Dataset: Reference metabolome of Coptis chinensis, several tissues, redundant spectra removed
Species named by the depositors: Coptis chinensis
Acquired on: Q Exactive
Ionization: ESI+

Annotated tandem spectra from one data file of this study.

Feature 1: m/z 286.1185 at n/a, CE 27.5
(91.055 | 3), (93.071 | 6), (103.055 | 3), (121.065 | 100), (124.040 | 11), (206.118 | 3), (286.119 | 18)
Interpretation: Ion formula probably C15H16N3O3+.
Annotated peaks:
286.119 C15H16N3O3+ precursor
124.040 C6H6NO2+
121.065 C8H9O+
93.071 C7H9+

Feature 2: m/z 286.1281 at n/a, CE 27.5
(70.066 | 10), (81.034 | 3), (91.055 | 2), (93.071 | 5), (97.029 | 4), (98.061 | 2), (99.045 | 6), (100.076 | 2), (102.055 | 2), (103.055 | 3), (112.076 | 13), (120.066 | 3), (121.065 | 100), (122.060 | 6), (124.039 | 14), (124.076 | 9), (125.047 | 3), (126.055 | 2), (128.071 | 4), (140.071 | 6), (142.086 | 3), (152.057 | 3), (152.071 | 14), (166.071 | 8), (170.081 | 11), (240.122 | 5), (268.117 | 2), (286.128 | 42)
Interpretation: Ion C13H20NO6+, likely [M+H]+ of C13H19NO6; structure open.
Annotated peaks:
286.128 C13H20NO6+ precursor
170.081 C8H12NO3+
166.071 C5H12NO5+
152.071 C8H10NO2+
140.071 C7H10NO2+
124.076 C7H10NO+
124.039 C6H6NO2+
122.060 C7H8NO+
121.065 C8H9O+
112.076 C6H10NO+
99.045 C5H7O2+
93.071 C7H9+
70.066 C4H8N+

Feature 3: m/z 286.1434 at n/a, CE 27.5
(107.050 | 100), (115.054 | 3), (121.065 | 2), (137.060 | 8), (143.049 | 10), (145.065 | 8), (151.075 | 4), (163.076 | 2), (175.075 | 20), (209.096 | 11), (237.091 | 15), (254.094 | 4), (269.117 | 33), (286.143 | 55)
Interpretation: Putatively Coclaurine (C17H19NO3, [M+H]+): COc1cc2c(cc1O)C(Cc1ccc(O)cc1)NCC2. Belongs to Organoheterocyclic compounds / Isoquinolines and derivatives.
Annotated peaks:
286.143 C17H20NO3+ precursor
269.117 C17H17O3+ (loss of NH3)
237.091 C16H13O2+ (loss of CH7NO)
209.096 C15H13O+ (loss of C2H7NO2)
175.075 C11H11O2+
163.076 C10H11O2+
151.075 C9H11O2+
145.065 C10H9O+
143.049 C10H7O+
137.060 C8H9O2+
121.065 C8H9O+
115.054 C9H7+
107.050 C7H7O+ hydroxybenzyl

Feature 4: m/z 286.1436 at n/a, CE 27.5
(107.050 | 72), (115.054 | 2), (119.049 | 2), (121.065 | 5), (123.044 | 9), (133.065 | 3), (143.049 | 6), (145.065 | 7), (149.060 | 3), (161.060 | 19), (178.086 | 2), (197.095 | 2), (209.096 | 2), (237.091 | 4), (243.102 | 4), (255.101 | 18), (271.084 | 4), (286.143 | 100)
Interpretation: Composition C17H20NO3+; not identified further. Class: Isoquinolines and derivatives.
Annotated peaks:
286.143 C17H20NO3+ precursor
255.101 C16H15O3+ (loss of CH5N)
243.102 C15H15O3+ (loss of C2H5N)
237.091 C16H13O2+ (loss of CH7NO)
161.060 C10H9O2+
145.065 C10H9O+
143.049 C10H7O+
123.044 C7H7O2+
121.065 C8H9O+
107.050 C7H7O+

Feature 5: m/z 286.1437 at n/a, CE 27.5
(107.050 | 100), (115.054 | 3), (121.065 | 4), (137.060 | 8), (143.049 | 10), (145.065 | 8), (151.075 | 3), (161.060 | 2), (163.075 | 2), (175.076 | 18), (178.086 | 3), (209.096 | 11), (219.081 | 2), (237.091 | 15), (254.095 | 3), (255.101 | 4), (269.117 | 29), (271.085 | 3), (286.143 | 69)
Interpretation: Putatively Coclaurine (C17H19NO3, [M+H]+): c1(O)cc2c(cc1OC)CCNC2Cc1ccc(O)cc1. Class: Organoheterocyclic compounds > Isoquinolines and derivatives.
Annotated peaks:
286.143 C17H20NO3+ precursor
269.117 C17H17O3+ (loss of NH3)
237.091 C16H13O2+ (loss of CH7NO)
219.081 C16H11O+ (loss of CH9NO2)
209.096 C15H13O+ (loss of C2H7NO2)
178.086 C10H12NO2+ (*C1NCCc2cc(OC)c(O)cc21)
175.076 C11H11O2+
163.075 C10H11O2+
151.075 C9H11O2+
145.065 C10H9O+
143.049 C10H7O+
137.060 C8H9O2+
121.065 C8H9O+
115.054 C9H7+
107.050 C7H7O+ hydroxybenzyl

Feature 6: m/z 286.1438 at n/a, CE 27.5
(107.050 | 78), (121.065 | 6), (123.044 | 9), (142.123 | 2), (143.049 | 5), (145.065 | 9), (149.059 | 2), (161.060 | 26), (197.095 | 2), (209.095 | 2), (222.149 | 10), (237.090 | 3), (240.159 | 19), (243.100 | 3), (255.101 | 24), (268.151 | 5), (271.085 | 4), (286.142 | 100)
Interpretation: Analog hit: Armepavine | COc1cc2c(cc1OC)C(Cc1ccc(O)cc1)N(C)CC2 | [M+H]+ | delta -28.0313 | -C2H4. Likely C17H19NO3, observed as [M+H]+. Treat the relationship as a lead only.
Annotated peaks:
286.142 C17H20NO3+ precursor
255.101 C16H15O3+ (loss of CH5N)
161.060 C10H9O2+
149.059 C9H9O2+
145.065 C10H9O+
123.044 C7H7O2+
121.065 C8H9O+
107.050 C7H7O+

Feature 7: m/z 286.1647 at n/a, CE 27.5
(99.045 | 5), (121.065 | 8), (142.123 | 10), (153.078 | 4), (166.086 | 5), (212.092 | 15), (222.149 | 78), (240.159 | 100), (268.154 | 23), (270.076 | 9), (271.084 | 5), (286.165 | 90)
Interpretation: Ion C14H24NO5+, likely [M+H]+ of C14H23NO5; structure open. Class: Carboxylic acids and derivatives.
Annotated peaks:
286.165 C14H24NO5+ precursor
268.154 C14H22NO4+ (loss of H2O)
240.159 C13H22NO3+ (loss of CH2O2)
222.149 C13H20NO2+ (loss of CH2O2 + H2O)
212.092 C10H14NO4+ (loss of C4H10O)
166.086 C9H12NO2+
142.123 C8H16NO+
121.065 C8H9O+
99.045 C5H7O2+

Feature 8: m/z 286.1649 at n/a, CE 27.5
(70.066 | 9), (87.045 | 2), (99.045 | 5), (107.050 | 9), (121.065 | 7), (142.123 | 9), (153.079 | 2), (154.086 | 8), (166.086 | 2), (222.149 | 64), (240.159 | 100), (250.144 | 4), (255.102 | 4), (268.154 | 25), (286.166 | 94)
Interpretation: Ion C14H24NO5+, likely [M+H]+ of C14H23NO5; structure open. Class: Carboxylic acids and derivatives.
Annotated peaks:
286.166 C14H24NO5+ precursor
268.154 C14H22NO4+ (loss of H2O)
240.159 C13H22NO3+ (loss of CH2O2)
222.149 C13H20NO2+ (loss of CH2O2 + H2O)
154.086 C8H12NO2+
142.123 C8H16NO+
121.065 C8H9O+
107.050 C7H7O+
99.045 C5H7O2+
70.066 C4H8N+

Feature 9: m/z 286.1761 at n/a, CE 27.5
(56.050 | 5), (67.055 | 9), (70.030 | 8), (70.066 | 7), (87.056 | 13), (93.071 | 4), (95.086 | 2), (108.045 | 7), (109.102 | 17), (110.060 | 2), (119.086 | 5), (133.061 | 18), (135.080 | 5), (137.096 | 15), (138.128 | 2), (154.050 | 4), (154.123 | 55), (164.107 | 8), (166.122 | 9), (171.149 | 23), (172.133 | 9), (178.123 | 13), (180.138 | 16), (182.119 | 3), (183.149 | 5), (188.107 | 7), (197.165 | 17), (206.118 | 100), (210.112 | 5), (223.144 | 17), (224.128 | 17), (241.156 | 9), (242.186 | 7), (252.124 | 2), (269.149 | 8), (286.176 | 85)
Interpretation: Ion formula probably C13H24N3O4+.
Annotated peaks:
286.176 C13H24N3O4+ precursor
269.149 C13H21N2O4+ (loss of NH3)
242.186 C12H24N3O2+ (loss of CO2)
241.156 C12H21N2O3+ (loss of CH3NO)
224.128 C12H18NO3+ (loss of CH6N2O)
223.144 C12H19N2O2+ (loss of CH5NO2)
210.112 C11H16NO3+ (loss of C2H8N2O)
206.118 C12H16NO2+ (loss of CH8N2O2)
197.165 C11H21N2O+ (loss of C2H3NO3)
188.107 C12H14NO+ (loss of CH10N2O3)
183.149 C10H19N2O+
180.138 C11H18NO+
178.123 C11H16NO+
172.133 C9H18NO2+
171.149 C9H19N2O+
166.122 C10H16NO+
164.107 C10H14NO+
154.123 C9H16NO+
154.050 C7H8NO3+
137.096 C9H13O+
135.080 C9H11O+
133.061 C4H9N2O3+
119.086 C9H11+
109.102 C8H13+
108.045 C6H6NO+
87.056 C3H7N2O+
70.066 C4H8N+
70.030 C3H4NO+
67.055 C5H7+
56.050 C3H6N+

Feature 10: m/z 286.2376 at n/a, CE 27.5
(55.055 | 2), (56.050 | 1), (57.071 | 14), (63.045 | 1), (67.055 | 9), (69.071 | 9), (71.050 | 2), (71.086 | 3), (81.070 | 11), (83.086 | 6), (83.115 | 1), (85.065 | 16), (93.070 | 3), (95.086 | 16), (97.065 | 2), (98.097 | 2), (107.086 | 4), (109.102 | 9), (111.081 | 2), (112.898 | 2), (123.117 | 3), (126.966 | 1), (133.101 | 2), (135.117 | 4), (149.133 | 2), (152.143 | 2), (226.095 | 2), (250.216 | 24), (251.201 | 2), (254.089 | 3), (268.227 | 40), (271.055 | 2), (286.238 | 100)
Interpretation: Composition C16H32NO3+; not identified further.
Annotated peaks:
286.238 C16H32NO3+ precursor
268.227 C16H30NO2+ (loss of H2O)
251.201 C16H27O2+ (loss of H2O + NH3)
250.216 C16H28NO+ (loss of 2 H2O)
152.143 C10H18N+
149.133 C11H17+
135.117 C10H15+
133.101 C10H13+
123.117 C9H15+
111.081 C7H11O+
109.102 C8H13+
107.086 C8H11+
98.097 C6H12N+
97.065 C6H9O+
95.086 C7H11+
93.070 C7H9+
85.065 C5H9O+
83.086 C6H11+
81.070 C6H9+
71.086 C5H11+
71.050 C4H7O+
69.071 C5H9+
67.055 C5H7+
57.071 C4H9+
55.055 C4H7+

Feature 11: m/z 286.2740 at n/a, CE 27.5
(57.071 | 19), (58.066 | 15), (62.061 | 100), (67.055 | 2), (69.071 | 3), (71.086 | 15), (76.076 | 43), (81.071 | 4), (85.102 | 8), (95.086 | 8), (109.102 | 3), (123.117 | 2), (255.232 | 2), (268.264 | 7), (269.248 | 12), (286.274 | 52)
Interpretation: NAE 15:0, C17H35NO2, [M+H]+; N-acylethanolamine by its class-specific fragments. The spectrum gives chain length, not branching or attachment site.
Annotated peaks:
286.274 C17H36NO2+ precursor
269.248 C17H33O2+ (loss of NH3)
268.264 C17H34NO+ (loss of H2O)
95.086 C7H11+
85.102 C6H13+
81.071 C6H9+
76.076 C3H10NO+
71.086 C5H11+
62.061 C2H8NO+
58.066 C3H8N+
57.071 C4H9+

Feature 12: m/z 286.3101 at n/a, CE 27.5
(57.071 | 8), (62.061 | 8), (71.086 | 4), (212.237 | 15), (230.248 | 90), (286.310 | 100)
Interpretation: Ion C18H40NO+, likely [M+H]+ of C18H39NO; structure open.
Annotated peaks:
286.310 C18H40NO+ precursor
230.248 C14H32NO+ (loss of C4H8)
212.237 C14H30N+ (loss of C4H10O)
71.086 C5H11+
62.061 C2H8NO+
57.071 C4H9+

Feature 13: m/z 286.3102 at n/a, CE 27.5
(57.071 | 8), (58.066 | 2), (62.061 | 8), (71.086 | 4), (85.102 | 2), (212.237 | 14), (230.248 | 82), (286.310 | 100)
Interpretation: Composition C18H40NO+; not identified further.
Annotated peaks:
286.310 C18H40NO+ precursor
230.248 C14H32NO+ (loss of C4H8)
212.237 C14H30N+ (loss of C4H10O)
71.086 C5H11+
62.061 C2H8NO+
57.071 C4H9+

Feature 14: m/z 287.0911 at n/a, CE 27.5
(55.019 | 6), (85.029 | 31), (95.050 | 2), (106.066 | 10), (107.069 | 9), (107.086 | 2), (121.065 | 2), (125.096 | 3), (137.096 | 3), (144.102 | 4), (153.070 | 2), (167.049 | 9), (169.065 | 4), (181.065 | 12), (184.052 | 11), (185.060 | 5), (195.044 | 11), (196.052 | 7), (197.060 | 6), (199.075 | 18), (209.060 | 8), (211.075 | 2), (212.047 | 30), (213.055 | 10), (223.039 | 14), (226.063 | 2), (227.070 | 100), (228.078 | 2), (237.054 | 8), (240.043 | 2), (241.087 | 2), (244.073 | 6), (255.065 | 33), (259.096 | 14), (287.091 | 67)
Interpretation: Composition C16H15O5+; not identified further.
Annotated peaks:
287.091 C16H15O5+ precursor
259.096 C15H15O4+ (loss of CO)
255.065 C15H11O4+ (loss of CH4O)
237.054 C15H9O3+ (loss of CH6O2)
227.070 C14H11O3+ (loss of C2H4O2)
213.055 C13H9O3+ (loss of C3H6O2)
212.047 C13H8O3+•
209.060 C14H9O2+ (loss of C2H6O3)
199.075 C13H11O2+ (loss of C3H4O3)
197.060 C13H9O2+ (loss of C3H6O3)
195.044 C13H7O2+ (loss of C3H8O3)
185.060 C12H9O2+
184.052 C12H8O2+•
181.065 C13H9O+
169.065 C12H9O+
167.049 C12H7O+
85.029 C4H5O2+
55.019 C3H3O+

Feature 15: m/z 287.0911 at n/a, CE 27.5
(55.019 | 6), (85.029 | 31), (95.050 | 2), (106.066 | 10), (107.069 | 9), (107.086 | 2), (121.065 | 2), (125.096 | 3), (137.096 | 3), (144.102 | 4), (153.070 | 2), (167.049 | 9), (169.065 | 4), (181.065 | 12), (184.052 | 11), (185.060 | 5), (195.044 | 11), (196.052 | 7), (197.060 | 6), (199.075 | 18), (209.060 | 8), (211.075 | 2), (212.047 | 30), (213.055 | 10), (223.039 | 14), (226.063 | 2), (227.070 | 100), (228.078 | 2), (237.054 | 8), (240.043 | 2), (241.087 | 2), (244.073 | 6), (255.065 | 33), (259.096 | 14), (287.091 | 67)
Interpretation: Composition C16H15O5+; not identified further.
Annotated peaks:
287.091 C16H15O5+ precursor
259.096 C15H15O4+ (loss of CO)
255.065 C15H11O4+ (loss of CH4O)
237.054 C15H9O3+ (loss of CH6O2)
227.070 C14H11O3+ (loss of C2H4O2)
213.055 C13H9O3+ (loss of C3H6O2)
212.047 C13H8O3+•
209.060 C14H9O2+ (loss of C2H6O3)
199.075 C13H11O2+ (loss of C3H4O3)
197.060 C13H9O2+ (loss of C3H6O3)
195.044 C13H7O2+ (loss of C3H8O3)
185.060 C12H9O2+
184.052 C12H8O2+•
181.065 C13H9O+
169.065 C12H9O+
167.049 C12H7O+
85.029 C4H5O2+
55.019 C3H3O+

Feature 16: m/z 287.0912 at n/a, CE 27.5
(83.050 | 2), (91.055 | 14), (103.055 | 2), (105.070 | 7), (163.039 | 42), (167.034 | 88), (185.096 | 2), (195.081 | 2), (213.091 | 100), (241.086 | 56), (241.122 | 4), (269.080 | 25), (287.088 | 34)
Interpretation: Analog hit: a known compound | O=C1C(O)c2c(O)cc(O)cc2OC1c1ccccc1 | [M+H]+ | delta +14.0157 | +CH2. That gives C16H14O5 ([M+H]+). Reads as one more CH2 (methylated form or homolog). The scaffold is a hypothesis.
Annotated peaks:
269.080 C16H13O4+ (loss of H2O)
241.086 C15H13O3+ (loss of CH2O2)
213.091 C14H13O2+ (loss of C2H2O3)
195.081 C14H11O+ (loss of C2H4O4)
185.096 C13H13O+
167.034 C8H7O4+
163.039 C9H7O3+
105.070 C8H9+
103.055 C8H7+
91.055 C7H7+

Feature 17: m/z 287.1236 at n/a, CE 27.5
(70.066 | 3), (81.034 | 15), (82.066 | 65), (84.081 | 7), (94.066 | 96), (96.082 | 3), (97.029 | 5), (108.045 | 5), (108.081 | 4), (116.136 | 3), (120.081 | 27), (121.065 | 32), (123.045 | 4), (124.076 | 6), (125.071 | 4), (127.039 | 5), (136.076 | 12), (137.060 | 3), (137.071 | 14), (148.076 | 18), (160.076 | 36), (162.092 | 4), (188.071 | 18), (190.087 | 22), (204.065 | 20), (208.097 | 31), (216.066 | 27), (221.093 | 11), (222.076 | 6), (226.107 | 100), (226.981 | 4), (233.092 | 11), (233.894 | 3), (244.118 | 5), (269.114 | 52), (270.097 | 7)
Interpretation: Ion C12H19N2O6+, likely [M+H]+ of C12H18N2O6; structure open.
Annotated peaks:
270.097 C12H16NO6+ (loss of NH3)
269.114 C12H17N2O5+ (loss of H2O)
244.118 C11H18NO5+ (loss of HNCO)
233.092 C12H13N2O3+ (loss of 3 H2O)
226.107 C11H16NO4+ (loss of CH3NO2)
222.076 C11H12NO4+ (loss of CH7NO2)
221.093 C11H13N2O3+ (loss of CH6O3)
216.066 C12H10NO3+ (loss of H9NO3)
208.097 C11H14NO3+ (loss of CH5NO3)
204.065 C11H10NO3+ (loss of CH9NO3)
190.087 C11H12NO2+ (loss of CH7NO4)
188.071 C11H10NO2+ (loss of CH9NO4)
162.092 C10H12NO+
160.076 C10H10NO+
148.076 C9H10NO+
137.071 C7H9N2O+
136.076 C8H10NO+
127.039 C6H7O3+
124.076 C7H10NO+
121.065 C8H9O+
120.081 C8H10N+
108.045 C6H6NO+
97.029 C5H5O2+
94.066 C6H8N+
84.081 C5H10N+
82.066 C5H8N+
81.034 C5H5O+

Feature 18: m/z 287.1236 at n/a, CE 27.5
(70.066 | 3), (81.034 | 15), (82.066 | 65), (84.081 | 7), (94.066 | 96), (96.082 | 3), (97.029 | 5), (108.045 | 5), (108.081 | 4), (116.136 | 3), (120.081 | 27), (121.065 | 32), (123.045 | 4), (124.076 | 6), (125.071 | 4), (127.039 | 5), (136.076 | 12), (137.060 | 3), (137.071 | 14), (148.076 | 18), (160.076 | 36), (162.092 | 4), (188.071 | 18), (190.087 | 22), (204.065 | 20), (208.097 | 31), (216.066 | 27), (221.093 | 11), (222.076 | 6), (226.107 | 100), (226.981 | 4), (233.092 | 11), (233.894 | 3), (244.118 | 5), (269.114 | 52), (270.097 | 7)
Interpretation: Ion C12H19N2O6+, likely [M+H]+ of C12H18N2O6; structure open.
Annotated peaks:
270.097 C12H16NO6+ (loss of NH3)
269.114 C12H17N2O5+ (loss of H2O)
244.118 C11H18NO5+ (loss of HNCO)
233.092 C12H13N2O3+ (loss of 3 H2O)
226.107 C11H16NO4+ (loss of CH3NO2)
222.076 C11H12NO4+ (loss of CH7NO2)
221.093 C11H13N2O3+ (loss of CH6O3)
216.066 C12H10NO3+ (loss of H9NO3)
208.097 C11H14NO3+ (loss of CH5NO3)
204.065 C11H10NO3+ (loss of CH9NO3)
190.087 C11H12NO2+ (loss of CH7NO4)
188.071 C11H10NO2+ (loss of CH9NO4)
162.092 C10H12NO+
160.076 C10H10NO+
148.076 C9H10NO+
137.071 C7H9N2O+
136.076 C8H10NO+
127.039 C6H7O3+
124.076 C7H10NO+
121.065 C8H9O+
120.081 C8H10N+
108.045 C6H6NO+
97.029 C5H5O2+
94.066 C6H8N+
84.081 C5H10N+
82.066 C5H8N+
81.034 C5H5O+
